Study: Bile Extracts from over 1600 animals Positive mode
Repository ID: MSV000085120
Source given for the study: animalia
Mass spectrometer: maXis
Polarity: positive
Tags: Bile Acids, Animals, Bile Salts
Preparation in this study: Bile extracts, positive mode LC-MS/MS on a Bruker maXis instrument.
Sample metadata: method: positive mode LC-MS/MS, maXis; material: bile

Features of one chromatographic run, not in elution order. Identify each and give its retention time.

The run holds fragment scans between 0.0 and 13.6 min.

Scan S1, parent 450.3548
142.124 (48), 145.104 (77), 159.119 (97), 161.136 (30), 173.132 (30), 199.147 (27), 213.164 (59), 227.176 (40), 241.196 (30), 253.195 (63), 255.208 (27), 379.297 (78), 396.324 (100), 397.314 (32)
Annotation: Assigned ions: 397.314 C27H41O2+, 379.297 C27H39O+, 241.196 C18H25+, 213.164 C16H21+, 173.132 C13H17+, 142.124 C8H16NO+. Ion formula C27H48NO4+; adduct and structure open. Likely class: Steroids and steroid derivatives. Observed at 5.28 min.

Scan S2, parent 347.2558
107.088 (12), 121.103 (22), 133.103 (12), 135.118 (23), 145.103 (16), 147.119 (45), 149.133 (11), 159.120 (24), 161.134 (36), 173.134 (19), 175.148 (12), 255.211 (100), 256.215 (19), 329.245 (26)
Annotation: Fragment formulas: 329.245 C22H33O2+, 255.211 C19H27+, 173.134 C13H17+, 161.134 C12H17+, 147.119 C11H15+, 135.118 C10H15+. Ion formula C22H35O3+; adduct and structure open. Likely class: Steroids and steroid derivatives. Observed at 5.17 min.
Ranked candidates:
CC1C(=O)OC2CC3C4CCC5CC(O)CCC5(C)C4CCC3(C)C21 as [M+H]+ 0.13
Dinordeoxycholic acid, CC(C(=O)O)C1CCC2C3CCC4CC(O)CCC4(C)C3CC(O)C12C as [M+H-H2O]+ 0.06
Bis-nor-chenodeoxycholic-acid, CC(C(=O)O)C1CCC2C3C(O)CC4CC(O)CCC4(C)C3CCC12C as [M+H-H2O]+ 0.04
something else 0.77

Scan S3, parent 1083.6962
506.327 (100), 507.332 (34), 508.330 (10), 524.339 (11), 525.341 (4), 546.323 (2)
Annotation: Ion formula C58H103N2O12S2+; adduct and structure open. Likely class: Steroids and steroid derivatives. Observed at 5.38 min.
Ranked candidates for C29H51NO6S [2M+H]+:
3alpha,7alpha-dihydroxy-5beta-cholestan-26-oyl taurine, CC(CCCC(C)C1CCC2C3C(O)CC4CC(O)CCC4(C)C3CCC12C)C(=O)NCCS(=O)(=O)O 0.30
something else 0.70

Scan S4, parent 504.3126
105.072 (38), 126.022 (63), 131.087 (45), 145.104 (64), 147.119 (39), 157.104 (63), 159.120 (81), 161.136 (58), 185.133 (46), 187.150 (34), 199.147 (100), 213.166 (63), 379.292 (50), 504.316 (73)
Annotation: Main product ions: 199.147 C15H19+, 159.120 C9H19S+, 145.104 C8H17S+. Best ion formula, uncertain: C29H46NO4S+. Observed at 5.92 min.

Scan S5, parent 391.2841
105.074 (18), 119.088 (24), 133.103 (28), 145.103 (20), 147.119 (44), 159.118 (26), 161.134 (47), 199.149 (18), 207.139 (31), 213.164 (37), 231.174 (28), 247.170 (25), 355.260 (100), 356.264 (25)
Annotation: Fragment formulas: 355.260 C24H35O2+, 161.134 C12H17+. Neutral formula C24H40O5 ([M+H-H2O]+); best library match cholic acid, SMILES CC(CCC(=O)O)C1CCC2C3C(O)CC4CC(O)CCC4(C)C3CC(O)C12C. Observed at 4.95 min.

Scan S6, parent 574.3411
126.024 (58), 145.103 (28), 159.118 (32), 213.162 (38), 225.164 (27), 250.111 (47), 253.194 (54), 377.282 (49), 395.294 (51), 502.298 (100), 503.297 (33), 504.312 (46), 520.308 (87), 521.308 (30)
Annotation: Assigned ions: 520.308 C29H46NO5S+, 502.298 C29H44NO4S+, 377.282 C27H37O+, 253.194 C19H25+. CC(CCC(O)C(C)C(=O)NCCS(=O)(=O)O)C1CCC2C3C(O)CC4CC(O)CCC4(C)C3CC(O)C12C or a close isomer (C29H51NO8S, [M+H]+). Likely class: Steroids and steroid derivatives. Observed at 4.40 min.
Ranked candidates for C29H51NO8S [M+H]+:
CC(CCC(O)C(C)C(=O)NCCS(=O)(=O)O)C1CCC2C3C(O)CC4CC(O)CCC4(C)C3CC(O)C12C 0.29
something else 0.71

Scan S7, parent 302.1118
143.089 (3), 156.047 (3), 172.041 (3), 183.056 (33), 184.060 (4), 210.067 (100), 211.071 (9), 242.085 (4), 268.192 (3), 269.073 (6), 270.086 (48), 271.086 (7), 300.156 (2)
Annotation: Main product ions: 270.086 C14H12N3O3+, 210.067 C12H8N3O+, 183.056 C11H7N2O+. Likely formula C15H15N3O4 ([M+H]+, ion C15H16N3O4+). Observed at 4.47 min.

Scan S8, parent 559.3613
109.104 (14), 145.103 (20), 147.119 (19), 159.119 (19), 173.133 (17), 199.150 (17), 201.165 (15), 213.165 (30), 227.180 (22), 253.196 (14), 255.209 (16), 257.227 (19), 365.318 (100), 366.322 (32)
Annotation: Main product ions: 365.318 C27H41+, 213.165 C16H21+. Ion formula C33H51O7+; adduct and structure open. Likely class: Steroids and steroid derivatives. Observed at 5.27 min.

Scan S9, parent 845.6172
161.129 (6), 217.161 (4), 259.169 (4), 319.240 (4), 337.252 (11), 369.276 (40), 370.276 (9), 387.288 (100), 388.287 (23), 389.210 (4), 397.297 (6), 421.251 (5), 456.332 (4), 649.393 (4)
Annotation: Main product ions: 649.393 C36H57O10+, 421.251 C31H33O+, 397.297 C23H41O5+, 387.288 C25H39O3+, 369.276 C25H37O2+, 337.252 C24H33O+. Ion formula C50H85O10+; adduct and structure open. Likely class: Steroids and steroid derivatives. Observed at 5.66 min.
Ranked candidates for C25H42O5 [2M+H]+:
Cholic Acid, Methyl Ester, COC(=O)CCC(C)C1CCC2C3C(O)CC4CC(O)CCC4(C)C3CC(O)C12C 0.30
COC(=O)CCC(C)C1CC(O)C2C3C(O)CC4CC(O)CCC4(C)C3CCC12C 0.04
COC(=O)CCC(C)C1CCC2C3CCC4(O)CC(O)CCC4(C)C3CC(O)C12C 0.03
something else 0.63

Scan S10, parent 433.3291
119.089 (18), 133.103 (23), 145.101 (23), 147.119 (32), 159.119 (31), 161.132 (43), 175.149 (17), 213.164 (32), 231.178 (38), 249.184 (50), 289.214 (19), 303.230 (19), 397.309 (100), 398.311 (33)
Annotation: Fragment formulas: 397.309 C27H41O2+, 249.184 C16H25O2+, 213.164 C16H21+, 161.132 C12H17+. Ion formula C27H45O4+; adduct and structure open. Observed at 5.76 min.

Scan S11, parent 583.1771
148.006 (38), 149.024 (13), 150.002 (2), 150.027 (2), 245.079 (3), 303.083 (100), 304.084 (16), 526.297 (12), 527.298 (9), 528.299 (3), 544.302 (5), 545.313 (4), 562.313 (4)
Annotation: Ion formula C28H32NaO12+; adduct and structure open. Likely class: Benzene and substituted derivatives. Observed at 4.74 min.

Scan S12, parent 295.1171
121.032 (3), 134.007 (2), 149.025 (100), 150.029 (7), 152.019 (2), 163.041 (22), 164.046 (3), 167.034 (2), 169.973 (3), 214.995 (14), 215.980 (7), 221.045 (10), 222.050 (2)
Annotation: Main product ions: 221.045 C11H9O5+, 163.041 C9H7O3+, 149.025 C8H5O3+. Likely formula C15H18O6 ([M+H]+, ion C15H19O6+). Likely class: Benzene and substituted derivatives. Observed at 5.44 min.

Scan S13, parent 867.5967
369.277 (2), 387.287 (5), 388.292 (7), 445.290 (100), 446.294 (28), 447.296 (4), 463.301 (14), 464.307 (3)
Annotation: Ion formula C50H84NaO10+; adduct and structure open. Likely class: Steroids and steroid derivatives. Observed at 5.64 min.

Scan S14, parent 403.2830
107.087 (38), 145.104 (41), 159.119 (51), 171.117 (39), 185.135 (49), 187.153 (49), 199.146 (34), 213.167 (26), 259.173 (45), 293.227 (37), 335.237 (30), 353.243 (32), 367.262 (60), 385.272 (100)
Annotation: Fragments: 385.272 C25H37O3+, 367.262 C25H35O2+, 159.119 C12H15+. Likely formula C25H38O4 ([M+H]+, ion C25H39O4+). Likely class: Steroids and steroid derivatives. Observed at 5.05 min.

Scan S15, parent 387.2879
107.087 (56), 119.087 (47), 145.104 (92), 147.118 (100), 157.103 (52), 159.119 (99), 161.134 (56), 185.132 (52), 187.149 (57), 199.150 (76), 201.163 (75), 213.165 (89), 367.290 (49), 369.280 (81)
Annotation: Main product ions: 369.280 C25H37O2+, 213.165 C16H21+, 147.118 C11H15+. Ion formula C25H39O3+; adduct and structure open. Likely class: Steroids and steroid derivatives. Possibly formed in the source. Observed at 5.70 min.

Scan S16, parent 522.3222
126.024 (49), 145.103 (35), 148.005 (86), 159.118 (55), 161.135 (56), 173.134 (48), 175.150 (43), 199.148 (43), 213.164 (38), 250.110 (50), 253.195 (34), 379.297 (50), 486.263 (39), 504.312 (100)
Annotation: Fragments: 504.312 C29H46NO4S+, 379.297 C27H39O+, 199.148 C15H19+, 161.135 C9H21S+, 159.118 C12H15+, 148.005 C4H6NO3S+. Best ion formula, uncertain: C29H48NO5S+. Observed at 4.39 min.

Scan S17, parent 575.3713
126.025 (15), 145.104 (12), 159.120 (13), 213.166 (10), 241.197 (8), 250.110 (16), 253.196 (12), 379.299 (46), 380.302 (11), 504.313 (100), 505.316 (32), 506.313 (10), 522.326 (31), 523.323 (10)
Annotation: Fragment formulas: 522.326 C29H48NO5S+, 504.313 C29H46NO4S+, 159.120 C9H19S+, 145.104 C8H17S+. Likely formula C29H51NO7S ([M+NH4]+, ion C29H55N2O7S+). Likely class: Steroids and steroid derivatives. Observed at 4.81 min.
Ranked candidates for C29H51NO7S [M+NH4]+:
CC(CCCC(C)C1CCC2C3C(O)CC4CC(O)CCC4(C)C3CC(O)C12C)C(=O)NCCS(=O)(=O)O 0.47
something else 0.53

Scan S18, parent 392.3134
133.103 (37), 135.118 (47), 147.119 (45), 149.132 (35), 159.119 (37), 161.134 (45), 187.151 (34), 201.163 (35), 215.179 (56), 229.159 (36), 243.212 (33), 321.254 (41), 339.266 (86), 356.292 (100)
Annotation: Main product ions: 356.292 C24H38NO+, 339.266 C24H35O+, 215.179 C16H23+. Ion formula C24H42NO3+; adduct and structure open. Observed at 5.18 min.
